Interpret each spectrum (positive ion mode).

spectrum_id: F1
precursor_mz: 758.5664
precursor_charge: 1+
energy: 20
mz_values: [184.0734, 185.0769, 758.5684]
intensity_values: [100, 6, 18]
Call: Level 3: PC 34:2 | C42H80NO8P | [M+H]+. tR 4.2 min.
Peaks: 184.0734 C5H15NO4P+ | 758.5684 C42H81NO8P+ precursor

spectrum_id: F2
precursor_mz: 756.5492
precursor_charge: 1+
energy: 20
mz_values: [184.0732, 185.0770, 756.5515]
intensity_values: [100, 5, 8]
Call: C42H79NO8P+; most likely C42H78NO8P as [M+H]+. No structure assigned. Likely class: Glycerophospholipids. tR 4.1 min.
Peaks: 184.0732 C5H15NO4P+ | 756.5515 C42H79NO8P+ precursor

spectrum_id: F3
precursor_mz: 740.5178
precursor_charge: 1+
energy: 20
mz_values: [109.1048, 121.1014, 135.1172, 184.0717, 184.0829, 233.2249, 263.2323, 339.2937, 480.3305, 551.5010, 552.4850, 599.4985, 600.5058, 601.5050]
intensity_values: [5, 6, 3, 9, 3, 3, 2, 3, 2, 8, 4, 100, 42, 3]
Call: Composition C41H75NO8P+; not identified further. tR 4.1 min.
Peaks: 184.0717 C5H15NO4P+ | 600.5058 C35H71NO4P+

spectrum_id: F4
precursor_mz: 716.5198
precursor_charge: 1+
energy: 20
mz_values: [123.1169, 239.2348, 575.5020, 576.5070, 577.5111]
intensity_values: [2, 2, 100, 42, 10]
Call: Level 3: PE 34:2 | C39H74NO8P | [M+H]+. Only the total of carbons and double bonds is known. tR 4.2 min.
Peaks: 575.5020 C37H67O4+

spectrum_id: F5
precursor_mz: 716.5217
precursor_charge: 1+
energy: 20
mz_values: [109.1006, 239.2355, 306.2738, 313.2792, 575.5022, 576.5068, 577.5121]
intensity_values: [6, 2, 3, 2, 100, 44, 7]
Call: [M+H]+ of PE 34:2, C39H74NO8P (rule-based lipid annotation). tR 4.3 min.
Peaks: 109.1006 C8H13+ | 575.5022 C37H67O4+

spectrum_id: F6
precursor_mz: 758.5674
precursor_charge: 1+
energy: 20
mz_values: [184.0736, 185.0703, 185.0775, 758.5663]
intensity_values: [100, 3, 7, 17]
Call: C42H81NO8P+; most likely C42H80NO8P as [M+H]+. No structure assigned. Likely class: Glycerophospholipids. tR 4.4 min.
Peaks: 184.0736 C5H15NO4P+ | 758.5663 C42H81NO8P+ precursor

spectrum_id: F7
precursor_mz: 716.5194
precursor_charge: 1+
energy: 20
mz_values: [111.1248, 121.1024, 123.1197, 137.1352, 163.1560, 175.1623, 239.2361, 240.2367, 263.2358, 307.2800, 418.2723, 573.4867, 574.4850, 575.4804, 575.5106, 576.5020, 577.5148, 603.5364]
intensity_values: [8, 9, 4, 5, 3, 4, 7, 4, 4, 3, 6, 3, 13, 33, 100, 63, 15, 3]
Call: [M+H]+ of PE 34:2, C39H74NO8P (rule-based lipid annotation). tR 4.3 min.
Peaks: 239.2361 C16H31O+ | 418.2723 C21H41NO5P+ | 574.4850 C36H64NO4+ | 575.4804 C33H68O5P+ | 576.5020 C36H66NO4+

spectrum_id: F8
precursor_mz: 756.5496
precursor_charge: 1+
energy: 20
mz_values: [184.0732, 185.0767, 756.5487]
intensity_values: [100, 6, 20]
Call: C42H79NO8P+; most likely C42H78NO8P as [M+H]+. No structure assigned. Likely class: Glycerophospholipids. tR 4.1 min.
Peaks: 184.0732 C5H15NO4P+ | 756.5487 C42H79NO8P+ precursor

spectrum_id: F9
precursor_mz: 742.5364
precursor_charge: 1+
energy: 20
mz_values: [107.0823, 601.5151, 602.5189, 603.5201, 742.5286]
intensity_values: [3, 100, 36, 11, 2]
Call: phosphatidylethanolamine; PE 36:3; C41H76NO8P; [M+H]+. tR 4.4 min.
Peaks: 601.5151 C39H69O4+

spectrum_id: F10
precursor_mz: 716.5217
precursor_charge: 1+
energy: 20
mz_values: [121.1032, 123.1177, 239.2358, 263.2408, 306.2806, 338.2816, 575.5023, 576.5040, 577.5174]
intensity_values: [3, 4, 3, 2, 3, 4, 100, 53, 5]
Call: phosphatidylethanolamine; PE 34:2; C39H74NO8P; [M+H]+. tR 4.3 min.
Peaks: 123.1177 C9H15+ | 575.5023 C37H67O4+

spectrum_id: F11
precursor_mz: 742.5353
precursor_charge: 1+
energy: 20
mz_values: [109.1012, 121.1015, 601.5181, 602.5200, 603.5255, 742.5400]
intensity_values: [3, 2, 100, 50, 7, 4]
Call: phosphatidylethanolamine; PE 36:3; C41H76NO8P; [M+H]+. Only the total of carbons and double bonds is known. tR 4.4 min.
Peaks: 601.5181 C39H69O4+ | 742.5400 C41H77NO8P+ precursor

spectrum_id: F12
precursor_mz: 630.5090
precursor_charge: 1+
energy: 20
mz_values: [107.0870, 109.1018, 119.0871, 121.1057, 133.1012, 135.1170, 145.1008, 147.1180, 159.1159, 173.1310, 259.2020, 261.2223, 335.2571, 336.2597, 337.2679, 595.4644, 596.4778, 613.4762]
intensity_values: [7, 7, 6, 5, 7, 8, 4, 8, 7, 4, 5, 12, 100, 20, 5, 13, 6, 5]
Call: Head-group and chain ions give diacylglycerol: DG 18:3_18:3, C39H64O5, [M+NH4]+. Double-bond positions are not determined. tR 4.3 min.
Peaks: 107.0870 C8H11+ | 109.1018 C8H13+ | 119.0871 C9H11+ | 133.1012 C10H13+ | 135.1170 C10H15+ | 145.1008 C11H13+ | 147.1180 C11H15+ | 159.1159 C12H15+ | 173.1310 C13H17+ | 261.2223 C18H29O+ | 335.2571 C21H35O3+ | 613.4762 C39H65O5+ (loss of NH3)

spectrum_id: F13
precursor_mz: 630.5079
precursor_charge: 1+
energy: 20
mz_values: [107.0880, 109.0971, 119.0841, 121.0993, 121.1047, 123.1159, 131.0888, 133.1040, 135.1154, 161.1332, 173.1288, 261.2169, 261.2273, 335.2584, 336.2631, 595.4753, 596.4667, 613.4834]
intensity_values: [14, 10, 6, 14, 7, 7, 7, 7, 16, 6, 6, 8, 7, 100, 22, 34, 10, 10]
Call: DG 18:3_18:3, C39H64O5, [M+NH4]+; diacylglycerol by its class-specific fragments. tR 4.3 min.
Peaks: 119.0841 C9H11+ | 123.1159 C9H15+ | 135.1154 C10H15+ | 161.1332 C12H17+ | 335.2584 C21H35O3+ | 595.4753 C39H63O4+ (loss of H2O + NH3) | 596.4667 C38H62NO4+ (loss of CH6O) | 613.4834 C39H65O5+ (loss of NH3)

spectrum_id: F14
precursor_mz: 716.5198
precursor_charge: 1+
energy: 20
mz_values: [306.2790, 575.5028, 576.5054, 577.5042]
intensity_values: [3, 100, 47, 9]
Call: [M+H]+ of PE 34:2, C39H74NO8P (rule-based lipid annotation). tR 4.2 min.
Peaks: 575.5028 C37H67O4+

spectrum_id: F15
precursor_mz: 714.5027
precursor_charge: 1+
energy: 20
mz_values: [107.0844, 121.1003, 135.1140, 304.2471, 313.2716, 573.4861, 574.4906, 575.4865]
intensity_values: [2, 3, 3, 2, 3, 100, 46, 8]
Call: Fragments are those of a phosphatidylethanolamine. Mass fits PE 34:3, C39H72NO8P, as [M+H]+. tR 4.0 min.
Peaks: 573.4861 C37H65O4+

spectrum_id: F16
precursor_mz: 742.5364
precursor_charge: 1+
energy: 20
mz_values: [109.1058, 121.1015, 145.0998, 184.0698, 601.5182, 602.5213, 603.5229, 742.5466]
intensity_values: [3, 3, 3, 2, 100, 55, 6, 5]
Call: phosphatidylethanolamine; PE 36:3; C41H76NO8P; [M+H]+. Sum composition; the individual chains are not resolved. tR 4.4 min.
Peaks: 601.5182 C39H69O4+ | 602.5213 C35H73NO4P+ | 742.5466 C41H77NO8P+ precursor

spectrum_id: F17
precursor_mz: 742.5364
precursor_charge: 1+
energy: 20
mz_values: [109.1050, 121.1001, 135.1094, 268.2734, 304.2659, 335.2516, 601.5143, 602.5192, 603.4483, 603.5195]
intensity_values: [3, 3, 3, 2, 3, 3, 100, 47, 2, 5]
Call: Fragments are those of a phosphatidylethanolamine. Mass fits PE 36:3, C41H76NO8P, as [M+H]+. tR 4.4 min.

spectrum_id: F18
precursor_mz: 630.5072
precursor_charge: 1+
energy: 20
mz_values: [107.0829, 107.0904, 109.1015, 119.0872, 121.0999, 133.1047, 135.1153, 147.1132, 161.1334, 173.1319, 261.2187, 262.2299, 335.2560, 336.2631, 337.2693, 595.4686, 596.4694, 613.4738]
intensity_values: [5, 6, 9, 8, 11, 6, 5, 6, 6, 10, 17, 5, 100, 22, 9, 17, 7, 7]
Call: Level 3: DG 18:3_18:3 | C39H64O5 | [M+NH4]+. Chain lengths come from the fragments; sn-positions and double-bond positions are open. tR 4.3 min.
Peaks: 109.1015 C8H13+ | 119.0872 C9H11+ | 135.1153 C10H15+ | 161.1334 C12H17+ | 173.1319 C13H17+ | 261.2187 C18H29O+ | 335.2560 C21H35O3+ | 595.4686 C39H63O4+ (loss of H2O + NH3)

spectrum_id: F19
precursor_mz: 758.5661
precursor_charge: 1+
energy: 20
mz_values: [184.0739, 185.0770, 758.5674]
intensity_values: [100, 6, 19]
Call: C42H81NO8P+; most likely C42H80NO8P as [M+H]+. No structure assigned. Likely class: Glycerophospholipids. tR 4.3 min.

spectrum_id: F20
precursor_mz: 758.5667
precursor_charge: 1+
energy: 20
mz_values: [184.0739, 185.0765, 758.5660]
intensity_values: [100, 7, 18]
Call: C42H81NO8P+; most likely C42H80NO8P as [M+H]+. No structure assigned. Likely class: Glycerophospholipids. tR 4.3 min.

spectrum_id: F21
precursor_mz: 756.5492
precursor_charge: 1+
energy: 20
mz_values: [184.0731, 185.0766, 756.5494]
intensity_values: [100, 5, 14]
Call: C42H79NO8P+; most likely C42H78NO8P as [M+H]+. No structure assigned. tR 4.1 min.
Peaks: 184.0731 C5H15NO4P+ | 756.5494 C42H79NO8P+ precursor

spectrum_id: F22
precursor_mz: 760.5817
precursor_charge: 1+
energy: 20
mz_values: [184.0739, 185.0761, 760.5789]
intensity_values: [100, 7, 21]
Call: [M+H]+ of PC 34:1, C42H82NO8P (rule-based lipid annotation). tR 4.4 min.

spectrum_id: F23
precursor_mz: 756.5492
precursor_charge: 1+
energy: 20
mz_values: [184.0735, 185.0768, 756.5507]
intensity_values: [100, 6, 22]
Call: C42H79NO8P+; most likely C42H78NO8P as [M+H]+. No structure assigned. tR 4.1 min.
Peaks: 184.0735 C5H15NO4P+ | 756.5507 C42H79NO8P+ precursor

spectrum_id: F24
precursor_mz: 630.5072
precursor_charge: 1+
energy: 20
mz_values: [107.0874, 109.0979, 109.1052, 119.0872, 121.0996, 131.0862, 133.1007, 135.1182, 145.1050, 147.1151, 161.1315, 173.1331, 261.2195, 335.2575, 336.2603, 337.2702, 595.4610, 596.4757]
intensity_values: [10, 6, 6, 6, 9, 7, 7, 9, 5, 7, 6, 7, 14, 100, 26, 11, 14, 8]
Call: [M+NH4]+ of C39H64O5. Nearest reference: DG 18:3_18:3; the fit is partial. Class: diacylglycerol. tR 4.3 min.
Peaks: 119.0872 C9H11+ | 131.0862 C10H11+ | 133.1007 C10H13+ | 135.1182 C10H15+ | 147.1151 C11H15+ | 161.1315 C12H17+ | 173.1331 C13H17+ | 261.2195 C18H29O+ | 335.2575 C21H35O3+ | 337.2702 C21H37O3+

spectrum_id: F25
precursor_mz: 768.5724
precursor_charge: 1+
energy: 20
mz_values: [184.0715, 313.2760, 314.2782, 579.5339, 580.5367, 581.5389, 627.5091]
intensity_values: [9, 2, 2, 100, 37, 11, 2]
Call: Level 3: PG 34:0 | C40H79O10P | [M+NH4]+. tR 4.3 min.
Peaks: 579.5339 C37H71O4+

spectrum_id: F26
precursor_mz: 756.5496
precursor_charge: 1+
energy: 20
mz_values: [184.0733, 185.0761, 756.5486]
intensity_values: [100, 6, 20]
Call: C42H79NO8P+; most likely C42H78NO8P as [M+H]+. No structure assigned. Likely class: Glycerophospholipids. tR 4.1 min.
Peaks: 184.0733 C5H15NO4P+ | 756.5486 C42H79NO8P+ precursor

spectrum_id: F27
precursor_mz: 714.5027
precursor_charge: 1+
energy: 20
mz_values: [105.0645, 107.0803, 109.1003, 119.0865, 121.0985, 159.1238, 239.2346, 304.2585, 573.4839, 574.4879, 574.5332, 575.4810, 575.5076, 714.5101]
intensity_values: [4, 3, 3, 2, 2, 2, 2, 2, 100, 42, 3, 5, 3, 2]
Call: Lipid: PE 34:3 (C39H72NO8P, [M+H]+). tR 4.1 min.
Peaks: 573.4839 C37H65O4+ | 575.4810 C33H68O5P+ | 714.5101 C39H73NO8P+ precursor

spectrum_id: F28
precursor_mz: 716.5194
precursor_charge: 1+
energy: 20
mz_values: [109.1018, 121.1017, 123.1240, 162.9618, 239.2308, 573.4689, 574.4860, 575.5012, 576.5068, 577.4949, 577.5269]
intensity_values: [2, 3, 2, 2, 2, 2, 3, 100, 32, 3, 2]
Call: phosphatidylethanolamine; PE 34:2; C39H74NO8P; [M+H]+. tR 4.3 min.
Peaks: 575.5012 C37H67O4+

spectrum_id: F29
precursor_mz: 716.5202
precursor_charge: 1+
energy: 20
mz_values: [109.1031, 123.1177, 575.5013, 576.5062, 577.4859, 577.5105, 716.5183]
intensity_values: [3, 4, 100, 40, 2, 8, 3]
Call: PE 34:2, C39H74NO8P, [M+H]+; phosphatidylethanolamine by its class-specific fragments. tR 4.2 min.
Peaks: 575.5013 C37H67O4+ | 716.5183 C39H75NO8P+ precursor

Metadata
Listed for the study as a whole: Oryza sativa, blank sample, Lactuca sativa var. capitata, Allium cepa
Instrument: Waters Xevo G2 Q-Tof
Sample: growth med: soil (promix and vermiculite); organism: Cucurbita pepo var. melopepo; tissue: leaf, stem; cultivar: Aurum
Title: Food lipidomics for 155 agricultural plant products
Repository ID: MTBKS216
